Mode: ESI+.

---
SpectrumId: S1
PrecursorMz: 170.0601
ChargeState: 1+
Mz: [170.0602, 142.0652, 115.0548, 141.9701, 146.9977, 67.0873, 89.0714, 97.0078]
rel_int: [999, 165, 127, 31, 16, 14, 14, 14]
ion: ["precursor", "C10H8N+ (loss of CO)", "C9H7+ (loss of C2HNO)", null, null, null, null, null]
Call: Composition C11H8NO+; not identified further. It comes off at 51 s.
Possible structures for C11H9NO2 [M+H-H2O]+ (probability): Indoleacrylic acid, O=C(O)C=Cc1c[nH]c2ccccc12, p=0.30; 3-amino-2-naphthoic acid, Nc1cc2ccccc2cc1C(=O)O, p=0.04; none of these, p=0.66

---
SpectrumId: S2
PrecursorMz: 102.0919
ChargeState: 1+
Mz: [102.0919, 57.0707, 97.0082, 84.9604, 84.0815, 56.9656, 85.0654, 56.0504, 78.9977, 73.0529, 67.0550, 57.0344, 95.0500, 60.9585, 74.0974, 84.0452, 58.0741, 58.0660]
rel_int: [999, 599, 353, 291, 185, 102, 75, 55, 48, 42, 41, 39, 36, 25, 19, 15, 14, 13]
ion: ["precursor", "C4H9+ (loss of CH3NO)", null, null, "C5H10N+ (loss of H2O)", null, "C5H9O+ (loss of NH3)", "C3H6N+ (loss of C2H6O)", null, null, "C5H7+ (loss of H2O + NH3)", "C3H5O+ (loss of C2H7N)", null, null, null, null, null, null]
Call: Composition C5H12NO+; not identified further. It comes off at 42 s.

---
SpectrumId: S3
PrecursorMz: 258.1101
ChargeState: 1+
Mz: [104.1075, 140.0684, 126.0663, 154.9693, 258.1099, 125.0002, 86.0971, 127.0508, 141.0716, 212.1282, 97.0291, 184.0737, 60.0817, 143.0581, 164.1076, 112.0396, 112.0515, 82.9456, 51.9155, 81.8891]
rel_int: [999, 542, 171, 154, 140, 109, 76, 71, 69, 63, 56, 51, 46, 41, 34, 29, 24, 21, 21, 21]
ion: ["C5H14NO+", null, null, null, "precursor", "C2H6O4P+", "C5H12N+", null, null, null, "C5H5O2+", "C5H15NO4P+ (loss of C3H6O2)", "C3H10N+", null, null, null, null, null, null, null]
Call: Composition C8H21NO6P+; not identified further. Likely class: Glycerophospholipids. It comes off at 25 s.

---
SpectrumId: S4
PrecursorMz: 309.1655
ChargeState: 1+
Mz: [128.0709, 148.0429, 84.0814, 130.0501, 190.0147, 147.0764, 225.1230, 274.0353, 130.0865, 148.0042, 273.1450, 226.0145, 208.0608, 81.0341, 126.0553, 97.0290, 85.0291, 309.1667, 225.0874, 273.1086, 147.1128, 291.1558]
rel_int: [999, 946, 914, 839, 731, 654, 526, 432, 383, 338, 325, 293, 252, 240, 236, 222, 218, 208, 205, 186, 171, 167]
ion: ["C6H10NO2+", null, "C5H10N+", "C5H8NO3+", null, "C5H11N2O3+", "C11H17N2O3+ (loss of CH8O4)", null, "C6H12NO2+", null, "C12H21N2O5+ (loss of 2 H2O)", null, null, "C5H5O+", "C6H8NO2+", "C5H5O2+", "C4H5O2+", "precursor", "C10H13N2O4+ (loss of C2H12O3)", null, "C6H15N2O2+", "C12H23N2O6+ (loss of H2O)"]
Call: C12H25N2O7+; most likely C12H24N2O7 as [M+H]+. No structure assigned. Likely class: Carboxylic acids and derivatives. It comes off at 24 s.
Possible structures for C12H24N2O7 [M+H]+ (probability): fructosyl-lysine, NC(CCCCNCC(=O)C(O)C(O)C(O)CO)C(=O)O, p=0.31; NCCCCC(NCC1(O)OC(CO)C(O)C1O)C(=O)O, p=0.05; NCCCCC(NCC(=O)C(O)C(O)C(O)CO)C(=O)O, p=0.05; none of these, p=0.59

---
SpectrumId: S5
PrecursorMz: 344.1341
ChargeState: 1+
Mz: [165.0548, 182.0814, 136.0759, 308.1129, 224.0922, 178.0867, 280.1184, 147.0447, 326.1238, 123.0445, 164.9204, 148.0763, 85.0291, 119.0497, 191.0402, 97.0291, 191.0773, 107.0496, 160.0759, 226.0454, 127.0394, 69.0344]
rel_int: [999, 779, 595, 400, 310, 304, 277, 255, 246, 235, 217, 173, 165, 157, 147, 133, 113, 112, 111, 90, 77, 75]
ion: ["C9H9O3+", "C9H12NO3+", "C8H10NO+", "C15H18NO6+ (loss of 2 H2O)", "C11H14NO4+", "C10H12NO2+", "C14H18NO5+ (loss of CH2O2 + H2O)", "C9H7O2+", "C15H20NO7+ (loss of H2O)", "C7H7O2+", null, "C9H10NO+", "C4H5O2+", "C8H7O+", null, "C5H5O2+", null, "C7H7O+", "C10H10NO+", null, "C6H7O3+", "C4H5O+"]
Call: Composition C15H22NO8+; not identified further. Likely class: Carboxylic acids and derivatives. It comes off at 23 s.

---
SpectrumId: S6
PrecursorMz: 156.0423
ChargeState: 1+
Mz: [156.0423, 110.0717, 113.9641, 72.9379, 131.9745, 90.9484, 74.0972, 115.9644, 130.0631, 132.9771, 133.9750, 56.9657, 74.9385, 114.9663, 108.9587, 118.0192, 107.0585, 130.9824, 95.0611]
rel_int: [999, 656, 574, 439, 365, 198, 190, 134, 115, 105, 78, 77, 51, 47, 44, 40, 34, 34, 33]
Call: No annotation. It comes off at 34 s.

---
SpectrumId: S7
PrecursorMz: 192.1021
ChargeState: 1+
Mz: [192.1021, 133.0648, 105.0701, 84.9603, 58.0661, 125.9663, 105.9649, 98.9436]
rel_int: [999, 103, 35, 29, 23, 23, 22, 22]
ion: ["precursor", "C9H9O+ (loss of C2H5NO)", "C8H9+ (loss of C3H5NO2)", null, "C3H8N+", null, null, null]
Call: Composition C11H14NO2+; not identified further. It comes off at 129 s.

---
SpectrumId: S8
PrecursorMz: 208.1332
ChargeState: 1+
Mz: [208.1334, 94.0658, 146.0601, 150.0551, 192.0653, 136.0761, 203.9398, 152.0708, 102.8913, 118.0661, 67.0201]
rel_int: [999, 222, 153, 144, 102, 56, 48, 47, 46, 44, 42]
ion: ["precursor", "C6H8N+", "C9H8NO+ (loss of C3H10O)", "C8H8NO2+ (loss of C4H10)", null, "C8H10NO+ (loss of C4H8O)", null, "C8H10NO2+ (loss of C4H8)", null, "C8H8N+ (loss of C4H10O2)", null]
Call: Composition C12H18NO2+; not identified further. It comes off at 28 s.

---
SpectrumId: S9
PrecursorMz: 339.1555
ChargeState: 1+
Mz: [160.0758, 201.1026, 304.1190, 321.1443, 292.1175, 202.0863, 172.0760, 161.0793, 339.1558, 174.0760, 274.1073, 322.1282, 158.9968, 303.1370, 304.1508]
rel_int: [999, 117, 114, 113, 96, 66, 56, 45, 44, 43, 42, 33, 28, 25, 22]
ion: ["C10H10NO+", "C12H13N2O+", "C16H18NO5+ (loss of H2O + NH3)", "C16H21N2O5+ (loss of H2O)", null, "C12H12NO2+", "C11H10NO+", null, "precursor", "C7H12NO4+", "C15H16NO4+ (loss of CH7NO2)", null, null, null, null]
Call: C16H23N2O6+; most likely C16H22N2O6 as [M+H]+. No structure assigned. It comes off at 26 s.
Possible structures for C16H22N2O6 [M+H]+ (probability): Oc1ccc2[nH]cc(CCNCC3(O)OCC(O)C(O)C3O)c2c1, p=0.11; OCC1OC(O)C(NCCc2c[nH]c3ccc(O)cc23)C(O)C1O (in silico), p=0.04; OCC1OC(NCCc2c[nH]c3ccc(O)cc23)C(O)C(O)C1O (in silico), p=0.04; none of these, p=0.81

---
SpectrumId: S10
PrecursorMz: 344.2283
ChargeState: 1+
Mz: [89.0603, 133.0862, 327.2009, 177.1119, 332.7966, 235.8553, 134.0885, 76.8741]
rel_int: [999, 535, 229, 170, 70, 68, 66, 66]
ion: ["C4H9O2+", "C6H13O3+", null, "C8H17O4+", null, null, null, null]
Call: C14H30O8, seen as [M+NH4]+; assigned to heptaethylene glycol, OCCOCCOCCOCCOCCOCCOCCO. Likely class: Organooxygen compounds. It comes off at 134 s.
Possible structures for C14H30O8 [M+NH4]+ (probability): heptaethylene glycol, OCCOCCOCCOCCOCCOCCOCCO, p=0.95; none of these, p=0.05

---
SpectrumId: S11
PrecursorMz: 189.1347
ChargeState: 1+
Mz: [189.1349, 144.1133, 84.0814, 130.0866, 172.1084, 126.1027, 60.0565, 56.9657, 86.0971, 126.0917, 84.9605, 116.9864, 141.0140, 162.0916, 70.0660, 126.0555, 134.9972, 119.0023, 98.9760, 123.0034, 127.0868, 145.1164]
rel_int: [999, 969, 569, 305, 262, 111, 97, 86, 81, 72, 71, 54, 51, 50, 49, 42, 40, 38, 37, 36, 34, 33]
ion: ["precursor", "C6H14N3O+ (loss of CH3NO)", "C5H10N+", "C6H12NO2+ (loss of CH5N3)", "C7H14N3O2+ (loss of NH3)", "C6H12N3+ (loss of CH5NO2)", null, null, "C5H12N+", null, null, null, null, null, null, null, null, null, null, null, "C6H11N2O+ (loss of CH6N2O)", null]
Call: [M+H]+ of Homoarginine (C7H16N4O2); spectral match. N=C(N)NCCCCC(N)C(=O)O. Belongs to Organic acids and derivatives / Carboxylic acids and derivatives. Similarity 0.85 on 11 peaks. It comes off at 25 s.

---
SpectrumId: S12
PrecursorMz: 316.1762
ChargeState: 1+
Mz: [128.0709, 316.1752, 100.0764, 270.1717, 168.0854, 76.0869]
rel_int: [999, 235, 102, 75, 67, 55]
ion: ["C6H10NO2+", "precursor", "C5H10NO+", null, null, null]
Call: Composition C15H26NO6+; not identified further. It comes off at 152 s.

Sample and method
Species: Rattus norvegicus
MS platform: Q Exactive
Study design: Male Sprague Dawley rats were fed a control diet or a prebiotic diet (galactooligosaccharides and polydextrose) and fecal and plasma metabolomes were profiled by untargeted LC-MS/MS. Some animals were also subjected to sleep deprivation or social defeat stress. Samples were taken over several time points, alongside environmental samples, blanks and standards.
Sample metadata: latitude and longitude as deposited: 42.06 N, 87.67 W; extract: methanol-water methanol-water (4:1); time: time point 4; material: blood plasma; sleep: ad libitum; strain: Sprague Dawley; method: C18 reverse phase, positive mode, Q Exactive; treatment: prebiotic diet (GOS and polydextrose)
Title: ONR Primary - Stool and Plasma
